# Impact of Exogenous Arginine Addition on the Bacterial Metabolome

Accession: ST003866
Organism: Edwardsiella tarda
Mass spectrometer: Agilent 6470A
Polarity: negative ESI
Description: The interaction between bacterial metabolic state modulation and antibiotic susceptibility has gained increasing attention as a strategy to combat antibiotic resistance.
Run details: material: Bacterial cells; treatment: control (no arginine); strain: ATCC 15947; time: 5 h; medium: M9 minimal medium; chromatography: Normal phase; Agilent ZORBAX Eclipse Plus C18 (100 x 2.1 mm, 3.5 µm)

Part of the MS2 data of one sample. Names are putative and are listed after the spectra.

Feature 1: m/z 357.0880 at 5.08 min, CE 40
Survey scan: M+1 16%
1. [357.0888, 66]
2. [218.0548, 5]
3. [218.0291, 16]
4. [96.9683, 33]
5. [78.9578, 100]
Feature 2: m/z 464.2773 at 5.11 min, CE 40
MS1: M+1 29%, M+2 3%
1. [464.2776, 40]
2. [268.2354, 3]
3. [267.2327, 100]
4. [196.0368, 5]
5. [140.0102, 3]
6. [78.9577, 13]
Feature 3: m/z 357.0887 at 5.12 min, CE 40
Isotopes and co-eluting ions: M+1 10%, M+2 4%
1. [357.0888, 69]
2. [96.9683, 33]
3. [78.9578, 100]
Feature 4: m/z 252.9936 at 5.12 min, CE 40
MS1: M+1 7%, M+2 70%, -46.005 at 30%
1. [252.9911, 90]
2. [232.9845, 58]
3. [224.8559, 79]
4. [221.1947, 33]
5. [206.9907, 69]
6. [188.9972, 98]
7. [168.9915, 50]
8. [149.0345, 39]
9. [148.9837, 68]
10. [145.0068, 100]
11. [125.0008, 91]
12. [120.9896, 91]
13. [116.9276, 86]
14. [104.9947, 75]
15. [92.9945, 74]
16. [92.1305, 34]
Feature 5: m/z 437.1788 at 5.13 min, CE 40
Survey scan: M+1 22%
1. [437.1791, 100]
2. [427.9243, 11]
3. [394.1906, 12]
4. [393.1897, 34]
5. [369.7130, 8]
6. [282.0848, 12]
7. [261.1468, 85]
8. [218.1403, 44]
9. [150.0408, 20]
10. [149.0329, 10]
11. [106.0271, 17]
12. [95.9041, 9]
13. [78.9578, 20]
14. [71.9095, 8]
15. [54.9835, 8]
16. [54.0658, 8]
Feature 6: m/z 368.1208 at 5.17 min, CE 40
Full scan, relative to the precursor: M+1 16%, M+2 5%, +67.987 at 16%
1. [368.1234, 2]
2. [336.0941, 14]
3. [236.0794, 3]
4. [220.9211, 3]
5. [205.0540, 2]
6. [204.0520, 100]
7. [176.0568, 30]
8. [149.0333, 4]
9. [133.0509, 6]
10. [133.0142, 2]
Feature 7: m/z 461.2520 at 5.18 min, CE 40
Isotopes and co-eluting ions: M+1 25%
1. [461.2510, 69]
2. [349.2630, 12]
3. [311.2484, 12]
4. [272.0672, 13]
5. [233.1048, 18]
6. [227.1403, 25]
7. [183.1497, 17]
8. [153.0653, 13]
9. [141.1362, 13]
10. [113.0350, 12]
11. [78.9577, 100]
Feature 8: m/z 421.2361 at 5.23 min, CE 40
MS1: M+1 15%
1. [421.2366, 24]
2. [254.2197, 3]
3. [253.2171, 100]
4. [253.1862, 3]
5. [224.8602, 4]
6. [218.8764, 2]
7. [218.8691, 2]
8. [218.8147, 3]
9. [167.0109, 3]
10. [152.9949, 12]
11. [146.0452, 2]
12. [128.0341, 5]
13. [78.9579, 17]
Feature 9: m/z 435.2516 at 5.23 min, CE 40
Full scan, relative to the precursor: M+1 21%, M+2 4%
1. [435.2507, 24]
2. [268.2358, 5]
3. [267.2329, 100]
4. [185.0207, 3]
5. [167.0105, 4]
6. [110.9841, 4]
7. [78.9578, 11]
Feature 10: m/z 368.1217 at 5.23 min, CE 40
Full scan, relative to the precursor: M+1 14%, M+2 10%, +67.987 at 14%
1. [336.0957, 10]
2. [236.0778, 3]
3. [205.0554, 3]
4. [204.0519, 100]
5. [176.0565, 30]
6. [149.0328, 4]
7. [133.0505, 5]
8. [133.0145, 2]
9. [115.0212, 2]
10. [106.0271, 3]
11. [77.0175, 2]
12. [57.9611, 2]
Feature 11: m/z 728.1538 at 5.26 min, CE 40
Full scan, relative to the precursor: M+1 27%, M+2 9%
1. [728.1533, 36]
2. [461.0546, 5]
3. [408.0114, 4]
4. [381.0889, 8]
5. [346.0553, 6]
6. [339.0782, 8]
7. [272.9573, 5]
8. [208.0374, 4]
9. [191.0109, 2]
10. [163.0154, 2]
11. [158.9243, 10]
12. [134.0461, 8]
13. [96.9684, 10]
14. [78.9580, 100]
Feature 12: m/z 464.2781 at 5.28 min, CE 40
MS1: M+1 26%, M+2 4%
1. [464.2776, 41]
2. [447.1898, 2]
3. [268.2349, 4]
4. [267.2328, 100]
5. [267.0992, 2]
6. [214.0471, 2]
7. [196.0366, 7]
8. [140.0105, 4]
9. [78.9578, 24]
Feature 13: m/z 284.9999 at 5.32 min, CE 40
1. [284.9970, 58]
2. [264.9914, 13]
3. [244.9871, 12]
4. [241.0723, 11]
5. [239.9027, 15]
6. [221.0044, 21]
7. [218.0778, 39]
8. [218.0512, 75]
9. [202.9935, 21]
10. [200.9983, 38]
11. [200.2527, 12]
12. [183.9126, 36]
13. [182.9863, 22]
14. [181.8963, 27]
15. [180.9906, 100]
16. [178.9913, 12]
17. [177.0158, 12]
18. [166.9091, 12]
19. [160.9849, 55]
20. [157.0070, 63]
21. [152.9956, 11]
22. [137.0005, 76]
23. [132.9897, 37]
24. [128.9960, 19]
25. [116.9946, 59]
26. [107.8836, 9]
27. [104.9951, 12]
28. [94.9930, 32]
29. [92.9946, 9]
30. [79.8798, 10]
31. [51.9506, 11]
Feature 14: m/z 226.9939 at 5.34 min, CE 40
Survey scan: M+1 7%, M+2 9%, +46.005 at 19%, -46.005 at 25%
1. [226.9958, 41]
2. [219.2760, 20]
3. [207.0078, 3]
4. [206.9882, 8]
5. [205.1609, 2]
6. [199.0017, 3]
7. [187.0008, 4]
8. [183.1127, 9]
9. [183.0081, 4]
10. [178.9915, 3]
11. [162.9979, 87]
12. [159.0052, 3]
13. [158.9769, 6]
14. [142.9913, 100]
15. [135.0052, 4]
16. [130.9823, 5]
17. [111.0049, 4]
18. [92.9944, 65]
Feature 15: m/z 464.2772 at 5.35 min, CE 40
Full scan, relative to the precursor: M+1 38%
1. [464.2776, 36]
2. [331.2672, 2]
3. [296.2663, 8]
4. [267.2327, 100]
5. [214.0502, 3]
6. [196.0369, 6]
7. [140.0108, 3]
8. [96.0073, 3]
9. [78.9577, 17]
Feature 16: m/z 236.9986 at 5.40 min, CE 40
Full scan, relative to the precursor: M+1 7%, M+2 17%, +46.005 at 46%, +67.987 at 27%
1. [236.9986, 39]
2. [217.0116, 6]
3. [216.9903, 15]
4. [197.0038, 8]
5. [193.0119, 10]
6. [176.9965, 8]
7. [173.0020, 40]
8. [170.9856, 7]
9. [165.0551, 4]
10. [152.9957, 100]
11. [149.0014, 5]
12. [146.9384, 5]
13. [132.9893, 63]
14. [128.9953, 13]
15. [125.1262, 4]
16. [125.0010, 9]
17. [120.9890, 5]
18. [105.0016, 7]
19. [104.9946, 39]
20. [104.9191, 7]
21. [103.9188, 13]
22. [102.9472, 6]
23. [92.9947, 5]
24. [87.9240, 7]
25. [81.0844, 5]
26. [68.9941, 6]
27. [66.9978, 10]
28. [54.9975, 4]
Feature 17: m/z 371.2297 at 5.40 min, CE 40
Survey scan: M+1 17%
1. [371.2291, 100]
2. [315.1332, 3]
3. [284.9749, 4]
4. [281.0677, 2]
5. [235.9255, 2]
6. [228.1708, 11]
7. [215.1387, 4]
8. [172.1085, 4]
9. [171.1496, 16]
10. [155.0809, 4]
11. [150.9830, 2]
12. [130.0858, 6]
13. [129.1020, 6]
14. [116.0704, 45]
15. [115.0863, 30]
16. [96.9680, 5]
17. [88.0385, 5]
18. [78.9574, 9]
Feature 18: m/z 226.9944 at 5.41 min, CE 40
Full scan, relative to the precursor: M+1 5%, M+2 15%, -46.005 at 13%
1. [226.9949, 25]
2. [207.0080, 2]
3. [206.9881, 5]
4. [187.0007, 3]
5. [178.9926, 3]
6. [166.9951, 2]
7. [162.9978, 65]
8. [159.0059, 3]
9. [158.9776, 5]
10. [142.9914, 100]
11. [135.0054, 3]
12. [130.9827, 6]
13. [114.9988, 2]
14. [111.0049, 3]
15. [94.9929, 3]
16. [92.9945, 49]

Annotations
1 (357.0880): Ion formula C11H22N2O7PS-; adduct and structure open. (p = 0.92).
Fragment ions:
- 357.0888: C11H22N2O7PS- precursor
- 96.9683: H2O4P-
- 78.9578: O3P-
2 (464.2773): [M-H]- of LPE 17:1, C22H44NO7P (rule-based lipid annotation).
Fragment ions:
- 464.2776: C22H43NO7P- precursor
- 267.2327: C17H31O2-
- 196.0368: C5H11NO5P-
- 78.9577: O3P-
3 (357.0887): Ion formula C11H22N2O7PS-; adduct and structure open.
Fragment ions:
- 357.0888: C11H22N2O7PS- precursor
- 96.9683: H2O4P-
- 78.9578: O3P-
4 (252.9936): Ion formula C6H3F6O4-; adduct and structure open.
Fragment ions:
- 252.9911: C6H3F6O4- precursor
- 188.9972: C5H2F5O2- (CHFO2 lost)
- 148.9837: C5F3O2-
- 145.0068: C4H2F5-
- 120.9896: C4F3O-
- 104.9947: C4F3-
- 92.9945: C3F3-
5 (437.1788): Unassigned.
6 (368.1208): Likely formula C14H19N5O7 ([M-H]-, ion C14H18N5O7-).
Candidates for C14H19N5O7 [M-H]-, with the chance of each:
- N2-(1-Methoxycarbonylethyl)guanosine, COC(=O)C(C)Nc1nc2c(ncn2C2OC(CO)C(O)C2O)c(=O)[nH]1 0.46
- not listed 0.54
Fragment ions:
- 336.0941: C13H14N5O6- (CH4O lost)
- 204.0520: C8H6N5O2-
- 176.0568: C7H6N5O-
- 133.0509: C6H5N4-
7 (461.2520): Unknown.
8 (421.2361): Likely formula C20H39O7P ([M-H]-, ion C20H38O7P-). (p = 0.96).
Candidates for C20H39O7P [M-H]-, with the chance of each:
- CCCCCCC=CCCCCCCCC(=O)OCC(O)COP(=O)(O)OC (in silico) 0.17
- CCCCCCC=CCCCCCCCC(=O)OC(CO)COP(=O)(O)OC (in silico) 0.04
- not listed 0.79
Fragment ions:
- 421.2366: C20H38O7P- precursor
- 253.2171: C16H29O2-
- 152.9949: C3H6O5P-
- 78.9579: O3P-
9 (435.2516): Lipid LPA 18:1 (C21H41O7P, [M-H]-); chains and positions are not fixed. (p = 0.94).
Fragment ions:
- 435.2507: C21H40O7P- precursor
- 267.2329: C17H31O2-
- 110.9841: CH4O4P-
- 78.9578: O3P-
10 (368.1217): Likely formula C14H19N5O7 ([M-H]-, ion C14H18N5O7-).
Candidates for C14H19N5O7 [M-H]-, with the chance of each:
- N2-(1-Methoxycarbonylethyl)guanosine, COC(=O)C(C)Nc1nc2c(ncn2C2OC(CO)C(O)C2O)c(=O)[nH]1 0.46
- not listed 0.54
Fragment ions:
- 204.0519: C8H6N5O2-
- 176.0565: C7H6N5O-
11 (728.1538): Likely formula C23H37N7O14P2S ([M-H]-, ion C23H36N7O14P2S-).
Candidates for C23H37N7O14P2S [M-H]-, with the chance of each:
- 3'-dephospho-acetyl-coenzyme A, CC(=O)SCCNC(=O)CCNC(=O)C(O)C(C)(C)COP(=O)(O)OP(=O)(O)OCC1OC(n2cnc3c(N)ncnc32)C(O)C1O 0.43
- not listed 0.57
Fragment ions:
- 728.1533: C23H36N7O14P2S- precursor
- 134.0461: C5H4N5-
- 96.9684: H2O4P-
- 78.9580: O3P-
12 (464.2781): Lipid: LPE 17:1 (C22H44NO7P, [M-H]-). Double-bond position and branching are not determined.
Fragment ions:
- 464.2776: C22H43NO7P- precursor
- 267.2328: C17H31O2-
- 196.0366: C5H11NO5P-
- 78.9578: O3P-
13 (284.9999): Likely formula C7H5F7O4 ([M-H]-, ion C7H4F7O4-).
Candidates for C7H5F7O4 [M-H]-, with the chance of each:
- 2-(1,1,2,2,3,3,3-heptafluoropropyl)butanedioic acid, O=C(O)CC(C(=O)O)C(F)(F)C(F)(F)C(F)(F)F 0.21
- 2,2,3,3,4,4,5-heptafluoroheptanedioic acid, O=C(O)CC(F)C(F)(F)C(F)(F)C(F)(F)C(=O)O 0.19
- not listed 0.60
Fragment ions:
- 284.9970: C7H4F7O4- precursor
- 264.9914: C7H3F6O4- (HF lost)
- 200.9983: C3H3F6O3- (C4HFO lost)
- 160.9849: C3HF4O3-
- 157.0070: C5H2F5-
- 132.9897: C5F3O-
- 116.9946: C5F3-
- 104.9951: C4F3-
- 92.9946: C3F3-
14 (226.9939): Ion formula C5H2F7O2-; adduct and structure open.
Fragment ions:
- 226.9958: C5H2F7O2- precursor
- 206.9882: C5HF6O2- (HF lost)
- 162.9979: C4HF6- (CHFO2 lost)
- 142.9913: C4F5- (CH2F2O2 lost)
- 92.9944: C3F3-
15 (464.2772): LPE 17:1, C22H44NO7P, [M-H]-; lysophosphatidylethanolamine by its class-specific fragments.
Fragment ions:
- 464.2776: C22H43NO7P- precursor
- 267.2327: C17H31O2-
- 196.0369: C5H11NO5P-
- 78.9577: O3P-
16 (236.9986): Ion formula C6H3F6O3-; adduct and structure open. (p = 0.98).
Fragment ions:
- 236.9986: C6H3F6O3- precursor
- 216.9903: C6H2F5O3- (HF lost)
- 176.9965: C4H2F5O2- (C2HFO lost)
- 173.0020: C5H2F5O- (CHFO2 lost)
- 170.9856: C5F5O- (CH3FO2 lost)
- 152.9957: C5HF4O- (CH2F2O2 lost)
- 132.9893: C5F3O-
- 120.9890: C4F3O-
- 104.9946: C4F3-
- 92.9947: C3F3-
- 66.9978: C4F-
17 (371.2297): Likely formula C17H32N4O5 ([M-H]-, ion C17H31N4O5-). (p = 0.99).
Candidates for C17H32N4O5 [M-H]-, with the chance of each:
- CC(C)C(N)C(=O)NCC(=O)NC(C(=O)NC(C(=O)O)C(C)C)C(C)C (in silico) 0.11
- not listed 0.89
Fragment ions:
- 371.2291: C17H31N4O5- precursor
- 228.1708: C11H22N3O2-
- 215.1387: C10H19N2O3-
- 172.1085: C7H14N3O2-
- 171.1496: C9H19N2O-
- 155.0809: C7H11N2O2-
- 130.0858: C6H12NO2-
- 129.1020: C6H13N2O-
- 116.0704: C5H10NO2-
- 115.0863: C5H11N2O-
18 (226.9944): Ion formula C5H2F7O2-; adduct and structure open. (p = 0.99).
Fragment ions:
- 226.9949: C5H2F7O2- precursor
- 206.9881: C5HF6O2- (HF lost)
- 162.9978: C4HF6- (CHFO2 lost)
- 142.9914: C4F5- (CH2F2O2 lost)
- 92.9945: C3F3-
